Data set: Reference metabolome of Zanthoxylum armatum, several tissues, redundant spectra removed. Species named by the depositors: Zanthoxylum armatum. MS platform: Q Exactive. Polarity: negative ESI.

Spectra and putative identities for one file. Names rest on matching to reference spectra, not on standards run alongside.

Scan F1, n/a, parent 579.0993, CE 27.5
59.014;81 C2H3O2-
61.988;36
71.014;36
85.030;57 C4H5O2-
89.025;21
101.024;28
110.001;96
137.996;56
139.004;87
149.025;20
165.991;169
166.998;34
243.030;24
271.024;29
287.019;30
312.125;23
315.015;53
316.022;554 C15H8O8-•
331.046;1000 C16H11O8-
332.049;53
535.109;105 C24H23O14-
Annotation: C25H23O16-; most likely C25H24O16 as [M-H]-. No structure assigned. Class: Flavonoids. (p = 0.96)

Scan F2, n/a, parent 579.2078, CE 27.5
59.014;668 C2H3O2-
71.014;305 C3H3O2-
73.029;405 C3H5O2-
83.014;104 C4H3O2-
85.030;59 C4H5O2-
89.024;74 C3H5O3-
101.024;299 C4H5O3-
109.029;73 C6H5O2-
113.024;135 C5H5O3-
136.017;88
146.037;99
150.032;73
151.040;122 C8H7O3-
161.045;67 C6H9O5-
162.032;72
164.048;78
165.056;78 C9H9O3-
175.025;101 C6H7O6-
177.055;75 C10H9O3-
179.071;93 C10H11O3-
187.040;57 C11H7O3-
189.055;61 C11H9O3-
202.064;54
245.093;89
309.078;61 C18H13O5-
324.100;123 C19H16O5-•
339.124;1000 C20H19O5-
340.127;62
Annotation: The ion is C28H35O13-. (p = 0.97)

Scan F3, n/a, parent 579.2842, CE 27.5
59.014;31 C2H3O2-
61.988;78
71.014;70 C3H3O2-
78.959;29
78.986;52 CH3O2S-
79.957;104
80.965;604 HO3S-
85.029;24
87.009;26 C3H3O3-
94.981;138 CH3O3S-
96.960;35 HO4S-
97.029;19
101.024;31 C4H5O3-
106.981;27 C2H3O3S-
122.976;47 C2H3O4S-
125.024;29 C6H5O3-
134.976;44 C3H3O4S-
148.991;52 C4H5O4S-
152.986;58 C3H5O5S-
164.986;103 C4H5O5S-
182.997;18
206.997;29 C6H7O6S-
225.007;161 C6H9O7S-
279.234;30 C18H31O2-
281.248;99
299.045;27 C9H15O9S-
506.325;60
579.284;1000 C27H47O11S- (precursor)
Annotation: The ion is C27H47O11S-. (p = 0.99)

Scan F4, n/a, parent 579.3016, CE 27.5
59.014;1000 C2H3O2-
71.014;182 C3H3O2-
73.029;65 C3H5O2-
83.014;36
85.030;96 C4H5O2-
89.025;26
99.009;30
101.024;145 C4H5O3-
113.024;80 C5H5O3-
143.035;24
161.045;49 C6H9O5-
375.239;26
519.281;607 C25H43O11-
520.285;49
537.291;264 C25H45O12-
538.293;23
579.300;26 C27H47O13- (precursor)
Annotation: The ion is C27H47O13-. (p = 0.98)

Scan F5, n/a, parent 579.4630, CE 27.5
61.988;65
251.202;1000 C16H27O2-
252.205;55
Annotation: The ion is C35H63O6-. (p = 0.94)

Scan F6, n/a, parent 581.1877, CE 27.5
57.035;149 C3H5O-
59.014;77 C2H3O2-
61.988;147
71.014;56 C3H3O2-
83.014;58 C4H3O2-
85.030;1000 C4H5O2-
89.025;28
111.009;139 C5H3O3-
121.030;29
129.020;397 C5H5O4-
147.030;57 C5H7O5-
149.024;85 C8H5O3-
164.048;78
167.035;33
173.009;144 C6H5O6-
183.103;162 C10H15O3-
190.027;43
191.019;37
195.067;28
197.155;28
205.051;63 C11H9O4-
208.038;28
223.061;136 C11H11O5-
241.145;61 C13H21O4-
251.128;29
313.129;31
353.087;30
357.119;97 C16H21O9-
Annotation: The ion is C27H33O14-. (p = 0.99)

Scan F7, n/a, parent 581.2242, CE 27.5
58.006;36
59.014;1000 C2H3O2-
71.014;673 C3H3O2-
72.993;39
85.030;187 C4H5O2-
87.009;40 C3H3O3-
88.988;52 C2HO4-
89.024;891 C3H5O3-
95.014;41 C5H3O2-
101.024;390 C4H5O3-
113.025;278 C5H5O3-
119.035;400 C4H7O4-
131.035;39
143.035;81 C6H7O4-
149.045;34
151.040;35
161.046;61 C6H9O5-
175.040;89 C10H7O3-
179.056;196 C6H11O6-
187.040;70 C11H7O3-
205.051;62 C11H9O4-
220.074;69
235.097;57
341.104;69 C19H17O6-
356.126;36
389.161;47 C21H25O7-
401.160;558 C22H25O7-
581.227;106 C28H37O13- (precursor)
Annotation: C28H37O13-; most likely C28H38O13 as [M-H]-. No structure assigned. (p = 0.99).
Structure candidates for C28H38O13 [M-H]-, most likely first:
- Lyoniresinol 9'-glucoside, COc1cc(C2c3c(cc(OC)c(O)c3OC)CC(CO)C2COC2OC(CO)C(O)C(O)C2O)cc(OC)c1O (0.08)
- Lyoniresinol 9-glucoside, COc1cc(C2c3c(cc(OC)c(O)c3OC)CC(COC3OC(CO)C(O)C(O)C3O)C2CO)cc(OC)c1O (0.03)
- COc1cc(CC2COC(c3cc(OC)c(O)c(OC)c3)C2COC2OC(CO)C(O)C(O)C2O)cc(OC)c1O (0.03)
- not listed (0.86)

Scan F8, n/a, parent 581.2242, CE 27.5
58.006;45
59.014;1000 C2H3O2-
71.014;642 C3H3O2-
72.993;55 C2HO3-
83.014;36
85.030;205 C4H5O2-
87.009;50 C3H3O3-
88.988;64 C2HO4-
89.024;812 C3H5O3-
95.014;42 C5H3O2-
96.960;61
101.024;356 C4H5O3-
113.025;261 C5H5O3-
119.035;392 C4H7O4-
143.035;70 C6H7O4-
149.045;38
161.046;77 C6H9O5-
175.040;71 C10H7O3-
179.056;158 C6H11O6-
187.040;55 C11H7O3-
205.051;72 C11H9O4-
220.074;59
235.098;42 C13H15O4-
341.102;59
356.124;37
401.161;493 C22H25O7-
495.156;53
581.231;102 C28H37O13- (precursor)
Annotation: C28H37O13-; most likely C28H38O13 as [M-H]-. No structure assigned. (p = 0.99).
Structure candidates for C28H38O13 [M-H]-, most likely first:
- Lyoniresinol 9'-glucoside, COc1cc(C2c3c(cc(OC)c(O)c3OC)CC(CO)C2COC2OC(CO)C(O)C(O)C2O)cc(OC)c1O (0.08)
- Lyoniresinol 9-glucoside, COc1cc(C2c3c(cc(OC)c(O)c3OC)CC(COC3OC(CO)C(O)C(O)C3O)C2CO)cc(OC)c1O (0.03)
- COc1cc(CC2COC(c3cc(OC)c(O)c(OC)c3)C2COC2OC(CO)C(O)C(O)C2O)cc(OC)c1O (0.03)
- not listed (0.86)

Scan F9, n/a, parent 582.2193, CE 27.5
55.019;143 C3H3O-
57.034;20
58.030;47 C2H4NO-
71.014;21
75.009;38
85.030;78 C4H5O2-
125.061;154 C7H9O2-
129.020;230 C5H5O4-
147.030;180 C5H7O5-
164.072;30
183.103;1000 C10H15O3-
184.106;27
206.082;88 C11H12NO3-
331.140;990 C15H23O8-
332.144;50
Annotation: The ion is best explained as C27H36NO13-.

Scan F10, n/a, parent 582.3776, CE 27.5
59.014;219
78.959;189 O3P-
152.996;34 C3H6O5P-
168.043;34 C4H11NO4P-
224.069;94 C7H15NO5P-
283.264;1000 C18H35O2-
284.269;47
508.341;819 C25H51NO7P-
509.343;68
Annotation: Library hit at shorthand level: LPC 18:0 | C26H54NO7P | [M+CH3COO]-.

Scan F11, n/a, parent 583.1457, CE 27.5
59.014;20
85.029;23
93.035;60 C6H5O-
108.022;21
109.029;136 C6H5O2-
117.035;264 C8H5O-
119.050;180 C8H7O-
121.029;27
122.037;32
123.045;38
137.024;171 C7H5O3-
138.032;312 C7H6O3-•
139.040;24
145.029;984 C9H5O2-
146.033;24
149.024;20
163.040;132 C9H7O3-
201.056;27
213.056;40 C13H9O3-
231.066;661 C13H11O4-
232.069;30
257.045;287 C14H9O5-
275.056;144 C14H11O6-
307.082;230 C15H15O7-
583.145;1000 C29H27O13- (precursor)
Annotation: C29H27O13-; most likely C29H28O13 as [M-H]-. No structure assigned. (p = 0.80)

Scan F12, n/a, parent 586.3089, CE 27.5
59.014;28
61.988;32
73.041;56 C2H5N2O-
84.045;38 C4H6NO-
87.056;73 C3H7N2O-
102.056;258 C4H8NO2-
115.051;132 C4H7N2O2-
126.067;110 C5H8N3O-
128.035;800 C5H6NO3-
129.103;31
130.087;198 C6H12NO2-
140.072;55 C7H10NO2-
144.078;68 C5H10N3O2-
146.046;248 C5H8NO4-
155.119;36 C8H15N2O-
168.078;152 C7H10N3O2-
171.150;54 C9H19N2O-
186.089;125 C7H12N3O3-
191.056;60 C7H11O6-
199.181;24
215.140;30
270.218;37
399.261;35 C18H39O9-
413.240;244
457.267;104 C21H37N4O7-
542.283;528 C24H40N5O9-
543.286;38
586.309;1000 C26H44N5O10- (precursor)
Annotation: C26H44N5O10-; most likely C26H45N5O10 as [M-H]-. No structure assigned. Class: Carboxylic acids and derivatives. (p = 0.98)
